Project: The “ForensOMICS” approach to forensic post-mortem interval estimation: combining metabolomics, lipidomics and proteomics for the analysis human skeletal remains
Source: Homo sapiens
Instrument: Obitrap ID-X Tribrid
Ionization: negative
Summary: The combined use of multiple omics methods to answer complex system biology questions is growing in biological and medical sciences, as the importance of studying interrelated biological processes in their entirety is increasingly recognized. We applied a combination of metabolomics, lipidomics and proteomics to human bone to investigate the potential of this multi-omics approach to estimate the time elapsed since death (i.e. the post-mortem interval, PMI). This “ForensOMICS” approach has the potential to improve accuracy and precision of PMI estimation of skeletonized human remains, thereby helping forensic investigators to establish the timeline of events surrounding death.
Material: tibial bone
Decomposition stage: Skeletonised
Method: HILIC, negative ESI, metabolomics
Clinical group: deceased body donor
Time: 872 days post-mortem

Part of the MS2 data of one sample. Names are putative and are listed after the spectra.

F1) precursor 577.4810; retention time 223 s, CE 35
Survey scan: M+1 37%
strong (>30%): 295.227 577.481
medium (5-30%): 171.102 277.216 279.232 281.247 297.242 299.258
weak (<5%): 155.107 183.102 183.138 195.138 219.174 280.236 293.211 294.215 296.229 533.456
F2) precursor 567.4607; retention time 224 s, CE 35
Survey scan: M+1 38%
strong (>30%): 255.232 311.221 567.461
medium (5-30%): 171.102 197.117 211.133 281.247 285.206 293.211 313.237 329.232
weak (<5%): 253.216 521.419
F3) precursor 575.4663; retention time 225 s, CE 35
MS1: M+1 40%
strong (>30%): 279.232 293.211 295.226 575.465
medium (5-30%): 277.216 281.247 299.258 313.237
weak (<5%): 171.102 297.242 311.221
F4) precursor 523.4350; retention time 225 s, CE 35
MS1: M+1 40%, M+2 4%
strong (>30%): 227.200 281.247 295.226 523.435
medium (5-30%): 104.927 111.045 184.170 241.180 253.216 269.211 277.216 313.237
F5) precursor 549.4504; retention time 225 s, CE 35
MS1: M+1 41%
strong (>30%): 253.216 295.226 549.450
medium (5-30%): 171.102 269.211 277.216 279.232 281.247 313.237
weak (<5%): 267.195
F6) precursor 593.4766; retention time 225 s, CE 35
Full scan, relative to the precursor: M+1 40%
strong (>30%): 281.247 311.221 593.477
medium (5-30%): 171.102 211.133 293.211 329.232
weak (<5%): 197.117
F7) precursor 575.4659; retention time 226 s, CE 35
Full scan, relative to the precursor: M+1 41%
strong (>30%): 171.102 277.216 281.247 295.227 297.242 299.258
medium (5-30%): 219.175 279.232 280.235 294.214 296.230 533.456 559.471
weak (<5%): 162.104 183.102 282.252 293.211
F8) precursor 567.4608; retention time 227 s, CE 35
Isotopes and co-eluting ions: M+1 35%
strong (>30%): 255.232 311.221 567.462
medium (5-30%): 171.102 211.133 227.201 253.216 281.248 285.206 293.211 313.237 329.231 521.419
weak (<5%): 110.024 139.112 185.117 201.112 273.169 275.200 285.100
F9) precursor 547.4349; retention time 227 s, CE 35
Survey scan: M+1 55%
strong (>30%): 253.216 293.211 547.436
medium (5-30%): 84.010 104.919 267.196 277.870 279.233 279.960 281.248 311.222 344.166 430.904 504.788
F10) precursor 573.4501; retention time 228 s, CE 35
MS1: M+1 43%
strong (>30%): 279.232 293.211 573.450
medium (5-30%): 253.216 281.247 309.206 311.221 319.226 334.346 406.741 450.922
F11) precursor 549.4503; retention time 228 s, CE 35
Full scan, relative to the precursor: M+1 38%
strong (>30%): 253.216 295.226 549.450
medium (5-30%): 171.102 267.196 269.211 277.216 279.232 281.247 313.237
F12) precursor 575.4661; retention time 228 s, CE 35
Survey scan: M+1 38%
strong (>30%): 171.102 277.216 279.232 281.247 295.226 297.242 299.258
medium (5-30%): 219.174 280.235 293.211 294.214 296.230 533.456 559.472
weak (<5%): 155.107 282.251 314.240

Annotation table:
F1 (577.4810): Composition C36H65O5-; not identified further. Class: Fatty Acyls.
Peak assignments: 577.481: precursor; 299.258: C18H35O3-; 297.242: C18H33O3-; 295.227: C18H31O3-; 281.247: C18H33O2-; 279.232: C18H31O2-; 277.216: C18H29O2-; 219.174: C15H23O-; 195.138: C12H19O2-; 183.138: C11H19O2-; 183.102: C10H15O3-; 171.102: C9H15O3-
F2 (567.4607): Composition C34H63O6-; not identified further. Class: Fatty Acyls. (p = 0.99).
Peak assignments: 567.461: precursor; 329.232: C18H33O5-; 313.237: C18H33O4-; 311.221: C18H31O4-; 293.211: C18H29O3-; 285.206: C16H29O4-; 281.247: C18H33O2-; 255.232: C16H31O2-; 253.216: C16H29O2-; 211.133: C12H19O3-; 197.117: C11H17O3-; 171.102: C9H15O3-
F3 (575.4663): Composition C36H63O5-; not identified further. Class: Fatty Acyls. (p = 1.00).
Peak assignments: 575.465: precursor; 313.237: C18H33O4-; 311.221: C18H31O4-; 299.258: C18H35O3-; 297.242: C18H33O3-; 295.226: C18H31O3-; 293.211: C18H29O3-; 281.247: C18H33O2-; 279.232: C18H31O2-; 277.216: C18H29O2-
F4 (523.4350): Composition C32H59O5-; not identified further. (p = 0.99).
Peak assignments: 523.435: precursor; 313.237: C18H33O4-; 295.226: C18H31O3-; 281.247: C18H33O2-; 277.216: C18H29O2-; 269.211: C16H29O3-; 253.216: C16H29O2-; 241.180: C14H25O3-; 227.200: C14H27O2-; 111.045: C6H7O2-
F5 (549.4504): Composition C34H61O5-; not identified further. Class: Fatty Acyls.
Peak assignments: 549.450: precursor; 313.237: C18H33O4-; 295.226: C18H31O3-; 281.247: C18H33O2-; 279.232: C18H31O2-; 277.216: C18H29O2-; 269.211: C16H29O3-; 253.216: C16H29O2-; 171.102: C9H15O3-
F6 (593.4766): Composition C36H65O6-; not identified further. Class: Fatty Acyls.
Peak assignments: 593.477: precursor; 329.232: C18H33O5-; 311.221: C18H31O4-; 293.211: C18H29O3-; 281.247: C18H33O2-; 211.133: C12H19O3-; 197.117: C11H17O3-; 171.102: C9H15O3-
F7 (575.4659): C36H63O5-; most likely C36H64O5 as [M-H]-. No structure assigned. Class: Fatty Acyls. (p = 0.96).
Peak assignments: 533.456: C34H61O4- (C2H2O lost); 299.258: C18H35O3-; 297.242: C18H33O3-; 295.227: C18H31O3-; 293.211: C18H29O3-; 281.247: C18H33O2-; 279.232: C18H31O2-; 277.216: C18H29O2-; 219.175: C15H23O-; 171.102: C9H15O3-
Chance of each structure for C36H64O5 [M-H]-: CCCCCCC(CC=CCCCCCCCC(=O)O)OC(=O)CCCCCCCC=CCC1OC1CCCCC (in silico): 0.08; CCCCCCC(O)CC=CCCCCCCCC(=O)OC(C=CC=CCCCCCCCC(=O)O)CCCCC (in silico): 0.04; not listed: 0.88
F8 (567.4608): Composition C34H63O6-; not identified further.
Peak assignments: 567.462: precursor; 521.419: C32H57O5- (C2H6O lost); 329.231: C18H33O5-; 313.237: C18H33O4-; 311.221: C18H31O4-; 293.211: C18H29O3-; 285.206: C16H29O4-; 281.248: C18H33O2-; 255.232: C16H31O2-; 253.216: C16H29O2-; 227.201: C14H27O2-; 211.133: C12H19O3-; 201.112: C10H17O4-; 185.117: C10H17O3-; 171.102: C9H15O3-
F9 (547.4349): Composition C34H59O5-; not identified further. Class: Fatty Acyls.
Peak assignments: 547.436: precursor; 311.222: C18H31O4-; 293.211: C18H29O3-; 281.248: C18H33O2-; 279.233: C18H31O2-; 267.196: C16H27O3-; 253.216: C16H29O2-
F10 (573.4501): Composition C36H61O5-; not identified further. Class: Fatty Acyls. (p = 1.00).
Peak assignments: 573.450: precursor; 319.226: C20H31O3-; 311.221: C18H31O4-; 309.206: C18H29O4-; 293.211: C18H29O3-; 281.247: C18H33O2-; 279.232: C18H31O2-; 253.216: C16H29O2-
F11 (549.4503): Composition C34H61O5-; not identified further. Class: Fatty Acyls. (p = 1.00).
Peak assignments: 549.450: precursor; 313.237: C18H33O4-; 295.226: C18H31O3-; 281.247: C18H33O2-; 279.232: C18H31O2-; 277.216: C18H29O2-; 269.211: C16H29O3-; 267.196: C16H27O3-; 253.216: C16H29O2-; 171.102: C9H15O3-
F12 (575.4661): Level 3: related to *OC(C=CCC=CCCCCC)CCCCCCC(=O)O with * = one 18:1 acyl chain, with +O (+15.9949 Da). So [M-H]- of C36H64O5. The scaffold is a hypothesis.
Peak assignments: 299.258: C18H35O3-; 297.242: C18H33O3-; 295.226: C18H31O3-; 293.211: C18H29O3-; 281.247: C18H33O2-; 279.232: C18H31O2-; 277.216: C18H29O2-
